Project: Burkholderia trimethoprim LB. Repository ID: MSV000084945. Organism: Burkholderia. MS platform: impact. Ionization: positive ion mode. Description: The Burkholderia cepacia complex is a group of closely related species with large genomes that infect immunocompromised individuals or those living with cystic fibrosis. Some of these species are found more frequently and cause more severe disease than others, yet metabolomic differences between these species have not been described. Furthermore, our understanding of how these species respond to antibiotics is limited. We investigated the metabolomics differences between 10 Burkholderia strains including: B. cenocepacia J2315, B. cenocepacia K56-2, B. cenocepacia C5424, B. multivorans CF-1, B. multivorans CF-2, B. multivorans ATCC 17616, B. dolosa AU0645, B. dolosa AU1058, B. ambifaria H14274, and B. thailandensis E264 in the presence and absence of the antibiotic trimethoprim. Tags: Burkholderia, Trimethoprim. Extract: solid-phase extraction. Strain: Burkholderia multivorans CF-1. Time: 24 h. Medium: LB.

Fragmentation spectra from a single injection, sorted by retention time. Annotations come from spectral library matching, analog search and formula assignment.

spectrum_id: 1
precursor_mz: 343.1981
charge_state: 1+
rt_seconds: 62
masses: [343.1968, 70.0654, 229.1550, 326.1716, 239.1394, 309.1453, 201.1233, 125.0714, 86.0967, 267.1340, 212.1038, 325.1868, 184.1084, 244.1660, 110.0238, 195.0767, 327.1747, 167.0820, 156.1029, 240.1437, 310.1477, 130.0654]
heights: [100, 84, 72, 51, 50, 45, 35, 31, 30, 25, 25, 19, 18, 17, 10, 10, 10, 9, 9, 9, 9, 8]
ion: ["precursor", "C4H8N+", "C11H21N2O3+", "C15H24N3O5+ (loss of NH3)", "C12H19N2O3+", null, "C9H17N2O3+", "C6H9N2O+", "C5H12N+", "C13H19N2O4+ (loss of C2H8N2O)", "C9H14N3O3+", "C15H25N4O4+ (loss of H2O)", "C8H14N3O2+", "C11H22N3O3+ (loss of C4H5NO2)", "C5H4NO2+", "C9H11N2O3+", null, "C8H11N2O2+", "C8H14NO2+", null, null, "C9H8N+"]
-> Formula C15H26N4O5 ([M+H]+), rings plus double bonds: 5. No structure assigned.

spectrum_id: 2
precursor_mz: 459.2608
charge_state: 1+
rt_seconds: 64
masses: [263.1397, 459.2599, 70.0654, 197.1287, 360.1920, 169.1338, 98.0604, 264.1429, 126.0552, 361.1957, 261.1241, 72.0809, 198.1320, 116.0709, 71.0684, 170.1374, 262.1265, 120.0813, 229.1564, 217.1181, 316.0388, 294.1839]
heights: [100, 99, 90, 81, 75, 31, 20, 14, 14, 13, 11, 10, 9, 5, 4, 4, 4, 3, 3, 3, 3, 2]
ion: ["C14H19N2O3+", "precursor", "C4H8N+", "C10H17N2O2+", "C19H26N3O4+ (loss of C5H9NO)", "C9H17N2O+", "C5H8NO+", null, "C6H8NO2+", null, "C14H17N2O3+", "C4H10N+", null, "C5H10NO2+", null, null, null, null, null, null, null, null]
-> Ion C24H35N4O5+, likely [M+H]+ of C24H34N4O5; structure open.
Ranked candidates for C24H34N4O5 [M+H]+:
CC(C)C(N)C(=O)N1CCCC1C(=O)N1CCCC1C(=O)NC(Cc1ccccc1)C(=O)O (in silico), p=0.22
none of these, p=0.78

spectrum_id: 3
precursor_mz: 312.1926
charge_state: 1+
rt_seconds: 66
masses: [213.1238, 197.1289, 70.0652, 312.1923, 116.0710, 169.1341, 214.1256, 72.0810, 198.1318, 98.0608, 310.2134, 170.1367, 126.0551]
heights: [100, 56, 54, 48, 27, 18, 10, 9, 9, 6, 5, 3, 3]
ion: ["C10H17N2O3+ from *N1CCCC1C(=O)N1CCCC1C(=O)O", "C10H17N2O2+ from *C(=O)C1CCCN1C(=O)C(N)C(C)C", "C4H8N+ pyrrolinium (proline/pyrrolidine immonium)", "precursor", "C5H10NO2+ from *N1CCCC1C(=O)O", "C9H17N2O+ from *C1CCCN1C(=O)C(N)C(C)C", null, "C4H10N+ valine immonium", null, null, null, null, null]
-> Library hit: Val-pro-pro; C15H25N3O4; [M+H]+; CC(C)C(N)C(=O)N1CCCC1C(=O)N1CCCC1C(=O)O.

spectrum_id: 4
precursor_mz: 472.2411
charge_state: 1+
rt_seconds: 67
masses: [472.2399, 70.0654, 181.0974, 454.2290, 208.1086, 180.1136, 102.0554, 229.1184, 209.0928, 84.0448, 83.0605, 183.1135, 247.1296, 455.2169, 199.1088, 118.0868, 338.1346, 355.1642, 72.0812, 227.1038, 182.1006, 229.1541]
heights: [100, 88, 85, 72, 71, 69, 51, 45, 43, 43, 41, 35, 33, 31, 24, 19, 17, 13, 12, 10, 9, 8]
ion: ["precursor", "C4H8N+", "C9H13N2O2+", null, "C10H14N3O2+", "C9H14N3O+", "C4H8NO2+", "C10H17N2O4+", "C10H13N2O3+", "C4H6NO+", "C4H7N2+", "C9H15N2O2+", "C10H19N2O5+", null, "C9H15N2O3+", "C5H12NO2+", "C15H20N3O6+", null, "C4H10N+", "C10H15N2O4+", null, null]
-> Ion C20H34N5O8+, likely [M+H]+ of C20H33N5O8; structure open.
Ranked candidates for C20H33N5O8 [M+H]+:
CC(C)C(NC(=O)C(CCC(=O)O)NC(=O)C1CCCN1C(=O)C(N)CCC(N)=O)C(=O)O (in silico), p=0.12
none of these, p=0.88

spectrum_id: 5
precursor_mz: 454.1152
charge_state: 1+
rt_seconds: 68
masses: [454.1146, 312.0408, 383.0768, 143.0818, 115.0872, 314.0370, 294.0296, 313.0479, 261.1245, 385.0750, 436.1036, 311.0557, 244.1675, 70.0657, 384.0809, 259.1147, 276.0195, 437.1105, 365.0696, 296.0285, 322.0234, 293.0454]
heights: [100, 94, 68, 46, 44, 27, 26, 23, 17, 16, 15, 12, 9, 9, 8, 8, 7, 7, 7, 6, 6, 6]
ion: ["precursor", "C11H16Cl2NO5+", "C14H21Cl2N2O6+ (loss of C3H5NO)", "C6H11N2O2+", "C5H11N2O+", null, "C11H14Cl2NO4+", "C14H14ClO6+", "C14H17N2O3+", null, "C17H24Cl2N3O6+ (loss of H2O)", "C14H14ClNO5+•", null, "C4H8N+", null, null, "C11H12Cl2NO3+", null, null, "C8H11ClN3O7+", null, "C11H15Cl2N2O3+"]
-> Ion C17H26Cl2N3O7+, likely [M+H]+ of C17H25Cl2N3O7; structure open.
Ranked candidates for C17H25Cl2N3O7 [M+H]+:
CC(N)C(=O)NC(C)C(=O)NC1C2C(=C(O)OC1(C)C(Cl)Cl)C(=O)CC(O)C2O (in silico), p=0.09
CC(N)C(=O)CC(NC1C2C(C(=O)CC(O)C2O)C(=O)OC1(C)C(Cl)Cl)C(N)=O, p=0.08
none of these, p=0.83

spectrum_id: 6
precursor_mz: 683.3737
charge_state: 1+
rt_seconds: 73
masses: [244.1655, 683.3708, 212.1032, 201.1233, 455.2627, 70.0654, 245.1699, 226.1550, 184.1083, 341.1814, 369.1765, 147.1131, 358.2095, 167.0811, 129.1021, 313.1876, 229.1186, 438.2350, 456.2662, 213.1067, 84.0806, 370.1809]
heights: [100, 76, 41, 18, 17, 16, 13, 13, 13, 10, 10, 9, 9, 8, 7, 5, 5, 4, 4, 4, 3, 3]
ion: ["C11H22N3O3+", "precursor", "C9H14N3O3+", "C9H17N2O3+", "C20H35N6O6+", "C4H8N+", null, "C11H20N3O2+", "C8H14N3O2+", "C14H29O9+", "C15H29O10+", "C6H15N2O2+", "C15H28N5O5+", "C8H11N2O2+", "C6H13N2O+", "C14H25N4O4+", "C10H17N2O4+", null, null, null, null, null]
-> Ion C30H51N8O10+, likely [M+H]+ of C30H50N8O10; structure open.

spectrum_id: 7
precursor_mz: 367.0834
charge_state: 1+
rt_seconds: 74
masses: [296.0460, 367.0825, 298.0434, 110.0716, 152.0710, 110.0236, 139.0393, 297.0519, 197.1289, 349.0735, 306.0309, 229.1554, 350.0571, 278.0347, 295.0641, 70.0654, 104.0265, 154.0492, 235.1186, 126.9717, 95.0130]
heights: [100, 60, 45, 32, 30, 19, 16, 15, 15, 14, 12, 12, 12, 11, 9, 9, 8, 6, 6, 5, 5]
ion: ["C11H16Cl2NO4+ (loss of C3H5NO)", "precursor", null, null, "C8H10NO2+", "C5H4NO2+", "C7H7O3+", null, "C10H17N2O2+", "C14H19Cl2N2O4+ (loss of H2O)", "C12H14Cl2NO4+ (loss of C2H7NO)", "C11H21N2O3+", "C14H18Cl2NO5+ (loss of NH3)", "C11H14Cl2NO3+ (loss of C3H7NO2)", null, "C4H8N+", "C4H7ClN+", null, null, "C3H5Cl2O+", "C5H3O2+"]
-> Ion C14H21Cl2N2O5+, likely [M+H]+ of C14H20Cl2N2O5; structure open.
Ranked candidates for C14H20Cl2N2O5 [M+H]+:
CC(N)C(=O)NC1C2CC(O)CC(O)=C2C(=O)OC1(C)C(Cl)Cl, p=0.47
CC(N)C(=O)NC1C2C(=C(O)CCC2O)C(=O)OC1(C)C(Cl)Cl, p=0.18
none of these, p=0.35

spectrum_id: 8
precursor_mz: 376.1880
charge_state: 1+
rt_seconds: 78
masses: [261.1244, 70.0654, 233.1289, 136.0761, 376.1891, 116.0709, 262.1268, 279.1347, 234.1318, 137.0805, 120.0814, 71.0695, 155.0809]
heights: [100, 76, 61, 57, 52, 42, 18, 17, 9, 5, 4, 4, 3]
ion: ["C14H17N2O3+", "C4H8N+", "C13H17N2O2+", "C8H10NO+", "precursor", "C5H10NO2+", null, "C14H19N2O4+ (loss of C5H7NO)", null, null, "C8H10N+", null, null]
-> Ion C19H26N3O5+, likely [M+H]+ of C19H25N3O5; structure open.
Ranked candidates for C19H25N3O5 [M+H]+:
Pro-Tyr-Pro, O=C(NC(Cc1ccc(O)cc1)C(=O)N1CCCC1C(=O)O)C1CCCN1, p=0.46
Tyr-Pro-Pro, NC(Cc1ccc(O)cc1)C(=O)N1CCCC1C(=O)N1CCCC1C(=O)O, p=0.06
none of these, p=0.48
